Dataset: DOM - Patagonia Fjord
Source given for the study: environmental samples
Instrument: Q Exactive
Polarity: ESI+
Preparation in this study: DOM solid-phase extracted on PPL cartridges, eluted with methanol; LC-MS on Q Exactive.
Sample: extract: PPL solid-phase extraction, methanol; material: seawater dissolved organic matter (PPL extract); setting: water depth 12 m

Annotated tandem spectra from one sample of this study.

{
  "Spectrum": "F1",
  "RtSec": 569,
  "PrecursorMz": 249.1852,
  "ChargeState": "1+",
  "peakList": [[95.086, 15, "C7H11+"], [107.086, 19, "C8H11+"], [109.101, 32, "C8H13+"], [113.060, 28, "C6H9O2+"], [119.086, 23, "C9H11+"], [121.101, 17], [133.101, 45], [135.117, 9, "C10H15+"], [147.117, 27, "C11H15+"], [161.133, 8, "C12H17+"], [175.112, 11, "C12H15O+"], [189.128, 8, "C13H17O+"], [189.164, 32, "C14H21+"], [193.122, 32, "C12H17O2+"], [203.179, 43, "C15H23+"], [231.139, 10], [231.174, 21, "C16H23O+"], [249.185, 100, "C16H25O2+ precursor"]]
}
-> Composition C16H25O2+; not identified further. Estimated probability 1.00.

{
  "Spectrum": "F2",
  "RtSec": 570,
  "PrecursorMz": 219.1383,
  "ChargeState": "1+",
  "peakList": [[95.086, 7, "C7H11+"], [105.070, 14, "C8H9+"], [119.086, 16, "C9H11+"], [121.101, 9], [133.101, 16], [145.101, 10], [159.117, 31, "C12H15+"], [161.132, 8, "C12H17+"], [163.112, 7, "C11H15O+"], [175.148, 45, "C13H19+"], [177.091, 13, "C11H13O2+"], [177.164, 10], [187.112, 10, "C13H15O+"], [190.099, 8, "C12H14O2+•"], [191.143, 7, "C13H19O+"], [201.164, 11], [204.115, 12, "C13H16O2+•"], [219.138, 100, "C14H19O2+ precursor"]]
}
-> Composition C14H19O2+; not identified further. Estimated probability 0.99.

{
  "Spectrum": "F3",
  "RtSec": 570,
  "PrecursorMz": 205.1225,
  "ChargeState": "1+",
  "peakList": [[91.054, 8, "C7H7+"], [105.070, 15, "C8H9+"], [107.086, 10, "C8H11+"], [117.070, 8, "C9H9+"], [119.086, 16, "C9H11+"], [121.101, 7], [131.086, 48, "C10H11+"], [133.101, 6], [144.093, 8], [145.101, 15], [147.117, 8, "C11H15+"], [149.096, 13], [159.117, 95, "C12H15+"], [161.133, 9, "C12H17+"], [177.127, 10, "C12H17O+"], [187.112, 17, "C13H15O+"], [187.148, 5], [205.122, 100, "C13H17O2+ precursor"]]
}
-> Composition C13H17O2+; not identified further. Estimated probability 1.00.

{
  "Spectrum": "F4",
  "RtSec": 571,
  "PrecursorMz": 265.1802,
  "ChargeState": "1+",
  "peakList": [[83.049, 41, "C5H7O+"], [93.070, 21, "C7H9+"], [99.044, 21, "C5H7O2+"], [107.086, 26, "C8H11+"], [119.086, 23, "C9H11+"], [121.101, 22], [123.080, 24], [145.101, 34], [149.096, 28], [159.117, 30, "C12H15+"], [163.112, 22, "C11H15O+"], [191.107, 24, "C12H15O2+"], [191.143, 40, "C13H19O+"], [201.164, 20, "C15H21+"], [205.122, 20, "C13H17O2+"], [223.169, 100, "C14H23O2+"], [247.170, 68], [265.181, 91, "C16H25O3+ precursor"]]
}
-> Composition C16H25O3+; not identified further. Estimated probability 0.99.

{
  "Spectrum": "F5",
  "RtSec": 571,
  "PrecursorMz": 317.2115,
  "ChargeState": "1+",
  "peakList": [[81.070, 30, "C6H9+"], [93.070, 39, "C7H9+"], [95.086, 39, "C7H11+"], [99.044, 51, "C5H7O2+"], [105.070, 41, "C8H9+"], [107.086, 43, "C8H11+"], [109.065, 55, "C7H9O+"], [119.086, 50, "C9H11+"], [123.080, 37], [133.101, 34], [135.081, 36], [145.101, 36], [159.117, 41, "C12H15+"], [171.117, 35, "C13H15+"], [229.159, 56, "C16H21O+"], [299.164, 41], [299.200, 41, "C20H27O2+"], [317.211, 100, "C20H29O3+ precursor"]]
}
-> Composition C20H29O3+; not identified further. Estimated probability 1.00.

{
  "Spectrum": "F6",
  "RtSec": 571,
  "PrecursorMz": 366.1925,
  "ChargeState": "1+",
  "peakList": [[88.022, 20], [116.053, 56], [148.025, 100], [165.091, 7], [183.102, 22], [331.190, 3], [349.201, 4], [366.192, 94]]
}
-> No confident match or formula.

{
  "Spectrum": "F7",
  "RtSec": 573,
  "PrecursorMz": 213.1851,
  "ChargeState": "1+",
  "peakList": [[79.054, 10, "C6H7+"], [81.070, 49, "C6H9+"], [83.086, 15, "C6H11+"], [85.065, 7, "C5H9O+"], [93.070, 22, "C7H9+"], [95.086, 78, "C7H11+"], [97.101, 9, "C7H13+"], [99.080, 8, "C6H11O+"], [107.086, 25, "C8H11+"], [109.101, 18, "C8H13+"], [111.080, 7, "C7H11O+"], [113.096, 6, "C7H13O+"], [121.101, 30], [135.117, 24, "C10H15+"], [137.132, 8, "C10H17+"], [149.132, 5, "C11H17+"], [177.164, 19, "C13H21+"], [213.185, 100, "C13H25O2+ precursor"]]
}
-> Ion C13H25O2+, likely [M+H]+ of C13H24O2; structure open. Estimated probability 0.91.

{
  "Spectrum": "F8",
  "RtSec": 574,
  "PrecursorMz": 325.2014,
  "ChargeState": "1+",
  "peakList": [[93.070, 37, "C7H9+"], [95.086, 42, "C7H11+"], [97.065, 38, "C6H9O+"], [99.044, 36, "C5H7O2+"], [107.086, 42, "C8H11+"], [109.065, 43, "C7H9O+"], [109.101, 36, "C8H13+"], [111.080, 52, "C7H11O+"], [121.101, 48], [123.080, 64], [139.075, 51, "C8H11O2+"], [149.096, 40], [167.107, 37, "C10H15O2+"], [237.112, 54, "C13H17O4+"], [265.180, 35, "C16H25O3+"], [279.196, 86, "C17H27O3+"], [293.175, 100, "C17H25O4+"], [325.205, 48, "C18H29O5+ precursor"]]
}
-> Composition C18H29O5+; not identified further. Estimated probability 0.98.

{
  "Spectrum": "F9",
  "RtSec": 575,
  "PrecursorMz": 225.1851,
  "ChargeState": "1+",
  "peakList": [[81.070, 8, "C6H9+"], [83.086, 6, "C6H11+"], [85.065, 14, "C5H9O+"], [93.070, 11, "C7H9+"], [95.086, 13, "C7H11+"], [105.070, 5, "C8H9+"], [107.086, 23, "C8H11+"], [109.101, 32, "C8H13+"], [119.086, 15, "C9H11+"], [121.101, 12], [123.117, 11, "C9H15+"], [133.101, 12], [147.117, 10, "C11H15+"], [149.133, 100, "C11H17+"], [167.143, 13, "C11H19O+"], [189.164, 19, "C14H21+"], [207.174, 7, "C14H23O+"], [225.184, 5, "C14H25O2+ precursor"]]
}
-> Ion C14H25O2+, likely [M+H]+ of C14H24O2; structure open. Estimated probability 0.74.

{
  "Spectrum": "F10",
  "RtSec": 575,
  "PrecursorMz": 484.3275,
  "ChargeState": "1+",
  "peakList": [[85.065, 44, "C5H9O+"], [93.070, 49, "C7H9+"], [95.086, 40, "C7H11+"], [99.044, 100, "C5H7O2+"], [107.086, 42, "C8H11+"], [109.065, 89, "C7H9O+"], [111.080, 40, "C7H11O+"], [123.080, 47], [125.096, 42, "C8H13O+"], [127.075, 82, "C7H11O2+"], [135.080, 40], [149.096, 40], [151.112, 60, "C10H15O+"], [165.091, 39, "C10H13O2+"], [167.107, 42, "C10H15O2+"], [183.102, 41, "C10H15O3+"], [399.255, 46], [417.266, 62]]
}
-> Ion C26H46NO7+, likely [M+NH4]+ of C26H42O7; structure open. Estimated probability 0.94.

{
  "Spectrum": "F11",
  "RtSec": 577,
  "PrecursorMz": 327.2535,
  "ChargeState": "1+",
  "peakList": [[81.070, 49, "C6H9+"], [83.049, 32, "C5H7O+"], [85.101, 31, "C6H13+"], [93.070, 39, "C7H9+"], [95.086, 51, "C7H11+"], [98.984, 57], [101.060, 88, "C5H9O2+"], [107.086, 48, "C8H11+"], [109.101, 29, "C8H13+"], [111.044, 100, "C6H7O2+"], [113.096, 37, "C7H13O+"], [121.101, 73], [123.081, 33], [129.055, 53, "C6H9O3+"], [139.112, 51, "C9H15O+"], [163.148, 43, "C12H19+"], [277.216, 52, "C18H29O2+"], [295.227, 31, "C18H31O3+"]]
}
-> Ion C19H35O4+, likely [M+H]+ of C19H34O4; structure open. Estimated probability 0.83.

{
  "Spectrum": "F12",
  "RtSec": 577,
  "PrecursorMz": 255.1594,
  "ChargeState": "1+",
  "peakList": [[81.070, 12, "C6H9+"], [93.070, 10, "C7H9+"], [95.086, 23, "C7H11+"], [99.044, 11, "C5H7O2+"], [107.086, 16, "C8H11+"], [109.065, 11, "C7H9O+"], [109.101, 32, "C8H13+"], [121.101, 26], [122.104, 12], [123.080, 12], [135.117, 12, "C10H15+"], [137.096, 13, "C9H13O+"], [139.075, 16, "C8H11O2+"], [149.133, 15, "C11H17+"], [151.148, 13, "C11H19+"], [195.138, 100, "C12H19O2+"], [202.167, 13], [237.185, 19]]
}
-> Composition C14H23O4+; not identified further. Estimated probability 0.99.

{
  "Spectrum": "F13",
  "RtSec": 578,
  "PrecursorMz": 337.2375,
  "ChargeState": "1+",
  "peakList": [[81.070, 24, "C6H9+"], [85.065, 24], [93.070, 36, "C7H9+"], [95.086, 40, "C7H11+"], [99.044, 34, "C5H7O2+"], [107.086, 34, "C8H11+"], [109.065, 28, "C7H9O+"], [109.101, 25, "C8H13+"], [111.080, 24, "C7H11O+"], [121.101, 39], [123.080, 48], [125.096, 24, "C8H13O+"], [133.101, 36], [151.112, 26, "C10H15O+"], [173.133, 33, "C13H17+"], [301.216, 32, "C20H29O2+"], [319.226, 24, "C20H31O3+"], [337.235, 100, "C20H33O4+ precursor"]]
}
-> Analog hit: FA 18:2;O3 | [M+H-2H2O]+ | delta +44.0262 | +C2H4O. Ion formula C20H33O4+. The link is tentative.

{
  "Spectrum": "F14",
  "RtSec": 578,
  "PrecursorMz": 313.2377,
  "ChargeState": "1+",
  "peakList": [[81.070, 12, "C6H9+"], [83.086, 21, "C6H11+"], [95.086, 30, "C7H11+"], [107.086, 17, "C8H11+"], [109.101, 100, "C8H13+"], [115.075, 10, "C6H11O2+"], [121.101, 15], [123.117, 32, "C9H15+"], [125.096, 14, "C8H13O+"], [127.112, 12, "C8H15O+"], [135.117, 16, "C10H15+"], [137.132, 14, "C10H17+"], [143.107, 15, "C8H15O2+"], [149.133, 22, "C11H17+"], [151.148, 18, "C11H19+"], [191.179, 13, "C14H23+"], [231.211, 22, "C17H27+"], [295.227, 11, "C18H31O3+"]]
}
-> Composition C18H33O4+; not identified further. Estimated probability 1.00.

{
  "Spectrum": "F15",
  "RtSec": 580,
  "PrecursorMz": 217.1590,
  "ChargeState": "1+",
  "peakList": [[95.049, 12, "C6H7O+"], [105.070, 7, "C8H9+"], [111.117, 100, "C8H15+"], [119.086, 6, "C9H11+"], [121.065, 12, "C8H9O+"], [135.080, 16], [143.086, 7, "C11H11+"], [147.080, 12, "C10H11O+"], [157.101, 12, "C12H13+"], [159.117, 25, "C12H15+"], [161.096, 50, "C11H13O+"], [171.117, 7, "C13H15+"], [175.112, 22, "C12H15O+"], [189.091, 8], [189.127, 9, "C13H17O+"], [199.112, 7], [199.148, 10, "C15H19+"], [217.158, 54, "C15H21O+ precursor"]]
}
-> Composition C15H21O+; not identified further. Estimated probability 1.00.

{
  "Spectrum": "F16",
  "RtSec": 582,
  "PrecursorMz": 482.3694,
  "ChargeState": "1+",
  "peakList": [[81.070, 13, "C6H9+"], [95.049, 4, "C6H7O+"], [97.065, 9, "C6H9O+"], [99.044, 6, "C5H7O2+"], [99.080, 36, "C6H11O+"], [101.096, 10, "C6H13O+"], [107.086, 4, "C8H11+"], [109.065, 6, "C7H9O+"], [115.075, 35, "C6H11O2+"], [117.091, 19, "C6H13O2+"], [123.080, 4], [125.096, 4, "C8H13O+"], [127.075, 5, "C7H11O2+"], [135.081, 5], [157.122, 100, "C9H17O2+"], [165.091, 5, "C10H13O2+"], [175.133, 9, "C9H19O3+"], [215.164, 9, "C12H23O3+"]]
}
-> Ion C24H52NO8+, likely [M+NH4]+ of C24H48O8; structure open. Estimated probability 0.93.

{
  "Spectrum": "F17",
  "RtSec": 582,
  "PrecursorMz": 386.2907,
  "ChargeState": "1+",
  "peakList": [[85.065, 28, "C5H9O+"], [93.070, 33, "C7H9+"], [95.086, 29, "C7H11+"], [99.044, 62, "C5H7O2+"], [107.086, 22, "C8H11+"], [109.065, 28, "C7H9O+"], [123.080, 30], [133.101, 30], [141.091, 24, "C8H13O2+"], [145.101, 21], [151.112, 25, "C10H15O+"], [173.133, 58, "C13H17+"], [225.165, 22], [283.206, 37, "C20H27O+"], [293.211, 68, "C18H29O3+"], [301.216, 56, "C20H29O2+"], [319.227, 100, "C20H31O3+"], [337.237, 91, "C20H33O4+"]]
}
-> Ion C21H40NO5+, likely [M+NH4]+ of C21H36O5; structure open. Estimated probability 0.96.

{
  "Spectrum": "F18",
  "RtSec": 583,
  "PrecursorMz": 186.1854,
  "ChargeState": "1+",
  "peakList": [[81.070, 1], [83.086, 1, "C6H11+"], [85.101, 1, "C6H13+"], [86.060, 1], [88.076, 18, "C4H10NO+"], [95.086, 1, "C7H11+"], [100.076, 1], [102.091, 10, "C5H12NO+"], [116.107, 3, "C6H14NO+"], [130.122, 1, "C7H16NO+"], [186.185, 100, "C11H24NO+ precursor"]]
}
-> Composition C11H24NO+; not identified further. Estimated probability 1.00.

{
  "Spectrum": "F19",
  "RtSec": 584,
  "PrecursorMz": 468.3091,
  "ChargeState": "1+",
  "peakList": [[85.065, 24, "C5H9O+"], [93.070, 25, "C7H9+"], [95.049, 23, "C6H7O+"], [95.086, 25, "C7H11+"], [99.044, 36, "C5H7O2+"], [101.060, 47, "C5H9O2+"], [104.107, 80, "C5H14NO+"], [107.086, 25, "C8H11+"], [109.065, 29, "C7H9O+"], [111.080, 28, "C7H11O+"], [125.096, 25, "C8H13O+"], [127.075, 29, "C7H11O2+"], [133.101, 25], [135.080, 24], [149.096, 27], [167.107, 25, "C10H15O2+"], [183.102, 25, "C10H15O3+"], [184.073, 100, "C5H15NO4P+"]]
}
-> LPC 14:0, C22H46NO7P, [M+H]+; lysophosphatidylcholine by its class-specific fragments.

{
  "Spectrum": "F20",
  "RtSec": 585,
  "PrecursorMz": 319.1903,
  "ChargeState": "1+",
  "peakList": [[81.070, 26, "C6H9+"], [83.049, 39, "C5H7O+"], [84.045, 78], [85.065, 32, "C5H9O+"], [86.060, 28], [93.070, 20, "C7H9+"], [95.086, 23, "C7H11+"], [107.086, 41, "C8H11+"], [109.065, 21, "C7H9O+"], [109.101, 21, "C8H13+"], [119.086, 24, "C9H11+"], [122.109, 33], [123.117, 100, "C9H15+"], [125.096, 69, "C8H13O+"], [133.101, 20], [145.101, 22], [170.118, 26], [319.189, 98, "C19H27O4+ precursor"]]
}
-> Composition C19H27O4+; not identified further. Estimated probability 0.99.

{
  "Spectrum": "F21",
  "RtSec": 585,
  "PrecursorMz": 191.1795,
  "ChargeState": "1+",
  "peakList": [[93.070, 54, "C7H9+"], [95.086, 53, "C7H11+"], [105.070, 56, "C8H9+"], [107.086, 100, "C8H11+"], [109.065, 40], [109.101, 36, "C8H13+"], [119.086, 45, "C9H11+"], [121.101, 75], [131.086, 78], [133.101, 96], [135.080, 39], [135.117, 97, "C10H15+"], [145.101, 74], [147.117, 36, "C11H15+"], [149.096, 52], [149.133, 38, "C11H17+"], [173.133, 82], [191.179, 62, "C14H23+ precursor"]]
}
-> Composition C14H23+; not identified further. Estimated probability 1.00.

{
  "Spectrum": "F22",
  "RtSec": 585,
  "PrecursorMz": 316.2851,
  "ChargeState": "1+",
  "peakList": [[85.101, 4, "C6H13+"], [88.076, 10, "C4H10NO+"], [116.071, 6, "C5H10NO2+"], [134.081, 40, "C5H12NO3+"], [256.264, 12, "C16H34NO+"], [316.285, 100, "C18H38NO3+ precursor"]]
}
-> Ion C18H38NO3+, likely [M+H]+ of C18H37NO3; structure open. Estimated probability 0.73.

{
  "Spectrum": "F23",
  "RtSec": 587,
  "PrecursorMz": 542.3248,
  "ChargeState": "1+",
  "peakList": [[86.097, 20, "C5H12N+"], [99.044, 3], [104.107, 82, "C5H14NO+"], [125.000, 10, "C2H6O4P+"], [184.073, 100, "C5H15NO4P+"], [524.314, 7, "C28H47NO6P+"], [542.327, 17, "C28H49NO7P+ precursor"]]
}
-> [M+H]+ of LPC 20:5, C28H48NO7P (rule-based lipid annotation). The chain is known only by its carbons and double bonds.

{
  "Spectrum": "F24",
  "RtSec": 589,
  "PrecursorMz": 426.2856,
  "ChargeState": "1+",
  "peakList": [[93.070, 33, "C7H9+"], [95.086, 14, "C7H11+"], [97.065, 18, "C6H9O+"], [99.044, 16, "C5H7O2+"], [101.060, 17, "C5H9O2+"], [107.086, 19, "C8H11+"], [109.065, 16, "C7H9O+"], [111.081, 13, "C7H11O+"], [121.101, 11], [123.080, 11], [127.076, 15, "C7H11O2+"], [133.101, 78], [135.117, 11, "C10H15+"], [151.112, 33, "C10H15O+"], [167.107, 13, "C10H15O2+"], [205.122, 17, "C13H17O2+"], [223.133, 38, "C13H19O3+"], [241.144, 100, "C13H21O4+"]]
}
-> Composition C23H40NO6+; not identified further. Estimated probability 0.97.

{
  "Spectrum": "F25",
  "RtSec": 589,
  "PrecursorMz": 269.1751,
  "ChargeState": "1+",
  "peakList": [[95.086, 7, "C7H11+"], [107.086, 5, "C8H11+"], [109.101, 20, "C8H13+"], [111.080, 4, "C7H11O+"], [125.096, 6, "C8H13O+"], [135.080, 11], [137.096, 10, "C9H13O+"], [139.075, 13, "C8H11O2+"], [149.133, 13, "C11H17+"], [151.148, 12, "C11H19+"], [167.143, 9, "C11H19O+"], [175.148, 5, "C13H19+"], [191.143, 8, "C13H19O+"], [193.159, 9, "C13H21O+"], [195.138, 100, "C12H19O2+"], [237.149, 5, "C14H21O3+"], [269.175, 13, "C15H25O4+ precursor"]]
}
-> Ion C15H25O4+, likely [M+H]+ of C15H24O4; structure open. Estimated probability 0.91.

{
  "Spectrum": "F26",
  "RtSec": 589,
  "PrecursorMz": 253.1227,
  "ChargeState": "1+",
  "peakList": [[93.070, 11, "C7H9+"], [95.086, 12, "C7H11+"], [99.044, 15, "C5H7O2+"], [105.070, 10, "C8H9+"], [107.086, 13, "C8H11+"], [109.101, 13], [119.086, 13, "C9H11+"], [121.101, 10], [133.101, 13], [137.096, 9, "C9H13O+"], [147.117, 15], [149.133, 14], [175.075, 87, "C11H11O2+"], [189.164, 18], [207.174, 10], [235.112, 100, "C17H15O+"], [235.169, 13], [253.121, 67, "C17H17O2+ precursor"]]
}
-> Ion C17H17O2+, likely [M+H]+ of C17H16O2; structure open. Estimated probability 0.96.

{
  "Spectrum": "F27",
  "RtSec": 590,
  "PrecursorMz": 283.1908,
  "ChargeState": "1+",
  "peakList": [[81.070, 41, "C6H9+"], [85.065, 45, "C5H9O+"], [93.070, 44, "C7H9+"], [95.086, 73, "C7H11+"], [97.065, 59, "C6H9O+"], [99.044, 63, "C5H7O2+"], [107.086, 62, "C8H11+"], [109.101, 54, "C8H13+"], [113.060, 93, "C6H9O2+"], [116.053, 38], [119.086, 33, "C9H11+"], [121.101, 40], [123.080, 37], [125.096, 44, "C8H13O+"], [133.101, 30], [135.117, 97, "C10H15+"], [153.127, 100, "C10H17O+"], [171.138, 31, "C10H19O2+"]]
}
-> Composition C16H27O4+; not identified further. Estimated probability 1.00.

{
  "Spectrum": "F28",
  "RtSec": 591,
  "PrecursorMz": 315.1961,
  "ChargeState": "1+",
  "peakList": [[81.070, 24, "C6H9+"], [93.070, 25, "C7H9+"], [95.086, 35, "C7H11+"], [107.086, 26, "C8H11+"], [109.065, 23, "C7H9O+"], [109.101, 36, "C8H13+"], [119.086, 23, "C9H11+"], [121.065, 31, "C8H9O+"], [125.096, 66, "C8H13O+"], [127.075, 25, "C7H11O2+"], [145.101, 25], [147.080, 30, "C10H11O+"], [147.117, 30, "C11H15+"], [173.096, 34, "C12H13O+"], [185.096, 32, "C13H13O+"], [187.112, 67, "C13H15O+"], [297.185, 39, "C20H25O2+"], [315.196, 100, "C20H27O3+ precursor"]]
}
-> Composition C20H27O3+; not identified further. Estimated probability 1.00.

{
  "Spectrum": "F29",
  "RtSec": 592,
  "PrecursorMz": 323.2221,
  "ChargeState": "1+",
  "peakList": [[95.086, 55, "C7H11+"], [107.086, 42, "C8H11+"], [109.065, 44, "C7H9O+"], [109.101, 46, "C8H13+"], [111.044, 38, "C6H7O2+"], [111.080, 63, "C7H11O+"], [119.086, 36, "C9H11+"], [121.101, 47], [123.080, 67], [133.101, 38], [137.096, 61, "C9H13O+"], [151.112, 52, "C10H15O+"], [177.127, 88, "C12H17O+"], [269.190, 54, "C19H25O+"], [277.217, 41, "C18H29O2+"], [287.200, 100, "C19H27O2+"], [305.211, 93, "C19H29O3+"], [323.220, 43, "C19H31O4+ precursor"]]
}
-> Composition C19H31O4+; not identified further. Estimated probability 0.99.
